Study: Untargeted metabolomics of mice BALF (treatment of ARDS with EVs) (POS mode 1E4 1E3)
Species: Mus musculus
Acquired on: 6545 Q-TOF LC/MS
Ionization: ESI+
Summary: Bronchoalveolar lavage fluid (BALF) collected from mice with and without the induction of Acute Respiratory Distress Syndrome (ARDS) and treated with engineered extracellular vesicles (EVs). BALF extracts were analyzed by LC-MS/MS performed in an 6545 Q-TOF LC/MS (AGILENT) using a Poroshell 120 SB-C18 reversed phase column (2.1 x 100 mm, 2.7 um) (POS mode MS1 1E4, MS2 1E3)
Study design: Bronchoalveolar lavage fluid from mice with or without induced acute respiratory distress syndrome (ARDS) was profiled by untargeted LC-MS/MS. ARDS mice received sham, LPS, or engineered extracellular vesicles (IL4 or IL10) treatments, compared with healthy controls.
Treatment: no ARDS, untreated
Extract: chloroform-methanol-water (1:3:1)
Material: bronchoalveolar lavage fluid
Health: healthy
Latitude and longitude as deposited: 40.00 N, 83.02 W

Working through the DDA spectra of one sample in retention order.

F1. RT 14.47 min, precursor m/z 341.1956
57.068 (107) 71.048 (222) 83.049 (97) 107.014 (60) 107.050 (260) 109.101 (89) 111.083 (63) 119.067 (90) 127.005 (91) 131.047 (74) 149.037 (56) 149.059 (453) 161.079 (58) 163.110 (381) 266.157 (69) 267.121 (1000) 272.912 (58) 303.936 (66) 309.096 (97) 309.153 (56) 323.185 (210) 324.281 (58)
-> Likely formula C18H28O6 ([M+H]+, ion C18H29O6+).
Peaks:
- 71.048: C4H7O+
- 83.049: C5H7O+
- 107.050: C7H7O+
- 109.101: C8H13+
- 149.059: C9H9O2+
- 163.110: C11H15O+
- 267.121: C14H19O5+ loss of C4H10O
- 323.185: C18H27O5+ loss of H2O
Structure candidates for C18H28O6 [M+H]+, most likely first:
- CC(C)(C)c1cc(CCC(=O)OCC(CO)(CO)CO)ccc1O (in silico) (0.21)
- not listed (0.79)

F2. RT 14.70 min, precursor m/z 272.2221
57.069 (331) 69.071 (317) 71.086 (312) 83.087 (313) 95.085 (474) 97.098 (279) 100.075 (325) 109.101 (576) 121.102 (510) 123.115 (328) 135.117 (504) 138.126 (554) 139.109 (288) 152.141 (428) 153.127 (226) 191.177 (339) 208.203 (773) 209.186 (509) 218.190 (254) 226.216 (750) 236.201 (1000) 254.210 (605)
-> Likely formula C15H29NO3 ([M+H]+, ion C15H30NO3+).
Peaks:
- 57.069: C4H9+
- 69.071: C5H9+
- 71.086: C5H11+
- 95.085: C7H11+
- 100.075: C5H10NO+
- 109.101: C8H13+
- 121.102: C9H13+
- 135.117: C10H15+
- 138.126: C9H16N+
- 153.127: C10H17O+
- 191.177: C14H23+ loss of CH7NO3
- 218.190: C15H24N+ loss of 3 H2O
- 226.216: C14H28NO+ loss of CH2O2
- 236.201: C15H26NO+ loss of 2 H2O
- 254.210: C15H28NO2+ loss of H2O

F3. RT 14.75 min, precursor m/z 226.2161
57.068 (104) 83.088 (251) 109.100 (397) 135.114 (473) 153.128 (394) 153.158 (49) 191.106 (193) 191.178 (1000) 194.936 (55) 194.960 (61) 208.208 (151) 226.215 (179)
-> The ion is C14H28NO+.
Peaks:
- 109.100: C8H13+
- 153.128: C10H17O+ loss of C4H11N
- 191.178: C14H23+ loss of H2O + NH3
- 226.215: precursor

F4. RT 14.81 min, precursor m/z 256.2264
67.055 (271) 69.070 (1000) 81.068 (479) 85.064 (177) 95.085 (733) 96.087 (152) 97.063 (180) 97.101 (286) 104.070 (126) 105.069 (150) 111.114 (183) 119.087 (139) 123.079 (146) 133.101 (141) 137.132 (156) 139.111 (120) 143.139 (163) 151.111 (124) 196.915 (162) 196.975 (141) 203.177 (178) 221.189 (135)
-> Likely formula C15H26O2 ([M+NH4]+, ion C15H30NO2+).
Peaks:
- 67.055: C5H7+
- 69.070: C5H9+
- 81.068: C6H9+
- 85.064: C5H9O+
- 95.085: C7H11+
- 97.101: C7H13+
- 105.069: C8H9+
- 123.079: C8H11O+
- 133.101: C10H13+
- 137.132: C10H17+
- 139.111: C9H15O+
- 203.177: C15H23+ loss of 2 H2O + NH3
- 221.189: C15H25O+ loss of H2O + NH3

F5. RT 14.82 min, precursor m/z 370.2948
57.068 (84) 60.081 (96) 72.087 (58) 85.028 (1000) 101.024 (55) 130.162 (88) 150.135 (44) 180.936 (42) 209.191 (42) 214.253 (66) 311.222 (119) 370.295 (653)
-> [M+H]+ of CAR 14:1, C21H39NO4 (rule-based lipid annotation). Double-bond position and branching are not determined.
Peaks:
- 60.081: C3H10N+
- 85.028: C4H5O2+
- 101.024: C4H5O3+
- 214.253: C14H32N+
- 311.222: C18H31O4+ loss of C3H9N
- 370.295: precursor

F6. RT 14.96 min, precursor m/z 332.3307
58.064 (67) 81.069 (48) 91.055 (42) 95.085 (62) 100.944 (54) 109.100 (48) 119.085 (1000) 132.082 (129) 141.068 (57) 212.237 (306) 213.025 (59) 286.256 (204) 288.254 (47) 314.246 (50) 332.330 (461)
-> The ion is C23H42N+.
Peaks:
- 58.064: C3H8N+
- 81.069: C6H9+
- 95.085: C7H11+
- 109.100: C8H13+
- 119.085: C9H11+
- 212.237: C14H30N+
- 332.330: precursor

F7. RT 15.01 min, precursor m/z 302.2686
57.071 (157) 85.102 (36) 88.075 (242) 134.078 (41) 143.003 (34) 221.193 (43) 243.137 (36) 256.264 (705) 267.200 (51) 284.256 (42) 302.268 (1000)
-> Likely formula C17H35NO3 ([M+H]+, ion C17H36NO3+). Class: Carboxylic acids and derivatives.
Peaks:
- 57.071: C4H9+
- 88.075: C4H10NO+
- 256.264: C16H34NO+ loss of CH2O2
- 284.256: C17H34NO2+ loss of H2O
- 302.268: precursor

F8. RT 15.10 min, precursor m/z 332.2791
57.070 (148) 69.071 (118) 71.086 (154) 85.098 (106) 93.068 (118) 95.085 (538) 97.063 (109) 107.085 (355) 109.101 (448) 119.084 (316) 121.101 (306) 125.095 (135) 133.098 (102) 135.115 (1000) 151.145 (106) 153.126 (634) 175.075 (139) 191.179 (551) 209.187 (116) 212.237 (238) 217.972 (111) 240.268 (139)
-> The ion is C18H38NO4+.
Peaks:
- 57.070: C4H9+
- 71.086: C5H11+
- 93.068: C7H9+
- 95.085: C7H11+
- 97.063: C6H9O+
- 107.085: C8H11+
- 109.101: C8H13+
- 119.084: C9H11+
- 121.101: C9H13+
- 125.095: C8H13O+
- 135.115: C10H15+
- 153.126: C10H17O+
- 212.237: C14H30N+
- 240.268: C16H34N+ loss of C2H4O4

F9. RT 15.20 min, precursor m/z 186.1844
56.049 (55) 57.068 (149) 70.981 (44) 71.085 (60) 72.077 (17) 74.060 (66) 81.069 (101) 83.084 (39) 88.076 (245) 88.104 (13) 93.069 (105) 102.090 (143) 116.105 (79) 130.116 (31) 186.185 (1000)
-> Likely formula C11H23NO ([M+H]+, ion C11H24NO+).
Peaks:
- 56.049: C3H6N+
- 71.085: C5H11+
- 74.060: C3H8NO+
- 81.069: C6H9+
- 88.076: C4H10NO+ loss of C7H14
- 93.069: C7H9+ loss of C4H15NO
- 102.090: C5H12NO+ loss of C6H12
- 186.185: precursor
Structure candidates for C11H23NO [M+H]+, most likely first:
- undecanamide, CCCCCCCCCCC(N)=O (0.30)
- not listed (0.70)

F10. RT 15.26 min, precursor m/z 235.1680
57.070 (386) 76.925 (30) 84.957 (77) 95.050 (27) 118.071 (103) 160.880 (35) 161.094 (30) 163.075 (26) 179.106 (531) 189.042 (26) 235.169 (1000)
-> Likely formula C15H22O2 ([M+H]+, ion C15H23O2+).
Peaks:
- 57.070: C4H9+
- 163.075: C10H11O2+ loss of C5H12
- 179.106: C11H15O2+ loss of C4H8
- 235.169: precursor
Structure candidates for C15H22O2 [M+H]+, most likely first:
- 3,5-Ditert-butyl-4-hydroxybenzaldehyde, CC(C)(C)c1cc(C=O)cc(C(C)(C)C)c1O (0.33)
- Petasol, C=C(C)C1CC2(C)C(=CC1=O)CCC(O)C2C (0.33)
- 3,5-Di-tert-butylsalicylaldehyde, CC(C)(C)c1cc(C=O)c(O)c(C(C)(C)C)c1 (0.05)
- not listed (0.29)

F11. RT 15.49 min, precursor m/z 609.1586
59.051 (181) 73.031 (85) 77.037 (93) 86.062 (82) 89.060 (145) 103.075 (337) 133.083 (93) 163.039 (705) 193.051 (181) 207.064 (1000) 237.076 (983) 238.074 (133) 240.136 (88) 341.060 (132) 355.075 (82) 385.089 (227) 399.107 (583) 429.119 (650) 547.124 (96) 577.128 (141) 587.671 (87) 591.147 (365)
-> Likely formula C31H28O13 ([M+H]+, ion C31H29O13+).
Peaks:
- 77.037: C6H5+
- 89.060: C4H9O2+
- 103.075: C5H11O2+
- 163.039: C9H7O3+
- 207.064: C11H11O4+
- 237.076: C12H13O5+
- 385.089: C20H17O8+
- 399.107: C21H19O8+
- 429.119: C22H21O9+
- 547.124: C29H23O11+ loss of C2H6O2
- 577.128: C30H25O12+ loss of CH4O
- 591.147: C31H27O12+ loss of H2O

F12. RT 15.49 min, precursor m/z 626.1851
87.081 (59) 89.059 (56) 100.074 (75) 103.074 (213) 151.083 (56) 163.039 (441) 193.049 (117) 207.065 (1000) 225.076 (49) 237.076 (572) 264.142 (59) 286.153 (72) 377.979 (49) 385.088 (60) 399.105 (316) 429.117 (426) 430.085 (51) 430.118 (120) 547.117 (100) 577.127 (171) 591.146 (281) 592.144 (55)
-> Likely formula C31H28O13 ([M+NH4]+, ion C31H32NO13+).
Peaks:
- 87.081: C5H11O+
- 89.059: C4H9O2+
- 103.074: C5H11O2+
- 163.039: C9H7O3+
- 193.049: C10H9O4+
- 207.065: C11H11O4+
- 225.076: C11H13O5+
- 237.076: C12H13O5+
- 264.142: C11H22NO6+
- 385.088: C20H17O8+
- 399.105: C21H19O8+
- 429.117: C22H21O9+
- 591.146: C31H27O12+ loss of H2O + NH3
- 592.144: C30H26NO12+ loss of CH6O
Structure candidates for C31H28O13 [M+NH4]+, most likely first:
- COC(=O)c1ccc(C(=O)OCCOC(=O)c2ccc(C(=O)OCCOC(=O)c3ccc(C(=O)OCCO)cc3)cc2)cc1 (in silico) (0.15)
- not listed (0.85)

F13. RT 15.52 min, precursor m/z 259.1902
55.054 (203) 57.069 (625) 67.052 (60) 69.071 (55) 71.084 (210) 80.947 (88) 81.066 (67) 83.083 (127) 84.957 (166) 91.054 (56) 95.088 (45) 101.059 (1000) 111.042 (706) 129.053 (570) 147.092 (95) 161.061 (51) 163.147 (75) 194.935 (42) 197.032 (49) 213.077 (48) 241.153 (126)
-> Likely formula C14H26O4 ([M+H]+, ion C14H27O4+).
Peaks:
- 55.054: C4H7+
- 57.069: C4H9+
- 91.054: C7H7+
- 101.059: C5H9O2+
- 111.042: C6H7O2+
- 129.053: C6H9O3+
- 163.147: C12H19+ loss of C2H8O4
Structure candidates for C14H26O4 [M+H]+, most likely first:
- Mono(2-ethylhexyl) adipate, CCCCC(CC)COC(=O)CCCCC(=O)O (0.20)
- Diisobutyl adipate, CC(C)COC(=O)CCCCC(=O)OCC(C)C (0.07)
- not listed (0.73)

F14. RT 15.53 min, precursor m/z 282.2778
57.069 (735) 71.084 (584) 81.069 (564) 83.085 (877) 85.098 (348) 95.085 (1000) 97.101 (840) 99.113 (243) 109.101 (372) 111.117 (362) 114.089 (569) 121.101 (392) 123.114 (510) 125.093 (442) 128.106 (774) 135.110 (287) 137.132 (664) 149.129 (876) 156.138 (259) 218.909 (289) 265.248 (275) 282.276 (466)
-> The ion is C18H36NO+.
Peaks:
- 57.069: C4H9+
- 81.069: C6H9+
- 83.085: C6H11+
- 95.085: C7H11+
- 97.101: C7H13+
- 109.101: C8H13+
- 111.117: C8H15+
- 121.101: C9H13+
- 128.106: C7H14NO+
- 137.132: C10H17+
- 156.138: C9H18NO+
- 282.276: precursor

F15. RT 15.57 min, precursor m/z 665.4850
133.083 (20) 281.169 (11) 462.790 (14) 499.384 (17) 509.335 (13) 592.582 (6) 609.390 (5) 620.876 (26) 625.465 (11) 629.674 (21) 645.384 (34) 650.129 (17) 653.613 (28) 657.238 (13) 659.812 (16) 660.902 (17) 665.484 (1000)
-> No annotation.

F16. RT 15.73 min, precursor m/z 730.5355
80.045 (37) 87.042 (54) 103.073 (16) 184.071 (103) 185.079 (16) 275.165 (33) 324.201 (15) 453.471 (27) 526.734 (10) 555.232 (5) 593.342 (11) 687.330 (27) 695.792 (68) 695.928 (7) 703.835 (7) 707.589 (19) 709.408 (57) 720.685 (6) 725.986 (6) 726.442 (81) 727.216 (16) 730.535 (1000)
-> Level 3: PC 32:2 | C40H76NO8P | [M+H]+.
Peaks:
- 184.071: C5H15NO4P+
- 185.079: C9H13O4+
- 730.535: precursor

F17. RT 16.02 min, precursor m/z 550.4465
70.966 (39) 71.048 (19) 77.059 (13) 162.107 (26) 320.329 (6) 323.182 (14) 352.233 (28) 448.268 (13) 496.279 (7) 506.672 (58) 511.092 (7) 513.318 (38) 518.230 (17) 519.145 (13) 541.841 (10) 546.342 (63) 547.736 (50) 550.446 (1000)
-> No confident match or formula.

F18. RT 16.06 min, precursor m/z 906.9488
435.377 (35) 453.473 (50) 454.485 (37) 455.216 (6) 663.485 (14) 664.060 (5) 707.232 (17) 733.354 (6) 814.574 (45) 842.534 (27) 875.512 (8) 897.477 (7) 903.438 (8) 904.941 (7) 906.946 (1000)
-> No annotation.

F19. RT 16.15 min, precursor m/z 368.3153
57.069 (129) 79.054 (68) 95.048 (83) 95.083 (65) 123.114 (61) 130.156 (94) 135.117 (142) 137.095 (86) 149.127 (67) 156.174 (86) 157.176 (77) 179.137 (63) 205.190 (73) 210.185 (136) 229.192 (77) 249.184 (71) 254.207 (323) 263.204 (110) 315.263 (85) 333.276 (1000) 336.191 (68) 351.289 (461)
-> The ion is C22H42NO3+.
Peaks:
- 57.069: C4H9+
- 79.054: C6H7+
- 95.048: C6H7O+
- 135.117: C10H15+
- 137.095: C9H13O+
- 156.174: C10H22N+
- 210.185: C13H24NO+
- 333.276: C22H37O2+ loss of H2O + NH3
- 351.289: C22H39O3+ loss of NH3
Structure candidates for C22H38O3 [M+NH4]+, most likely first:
- 3,4-Dimethyl-5-pentyl-2-furanundecanoic acid, CCCCCc1oc(CCCCCCCCCCC(=O)O)c(C)c1C (0.22)
- CC(O)C1(O)CCC2C3CCC4(C)CC(O)CCC4(C)C3CCC21C (0.04)
- not listed (0.74)

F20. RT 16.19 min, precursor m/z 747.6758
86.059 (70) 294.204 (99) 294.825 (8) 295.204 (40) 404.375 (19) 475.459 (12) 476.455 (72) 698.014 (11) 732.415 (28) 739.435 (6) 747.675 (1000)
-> Not annotated.
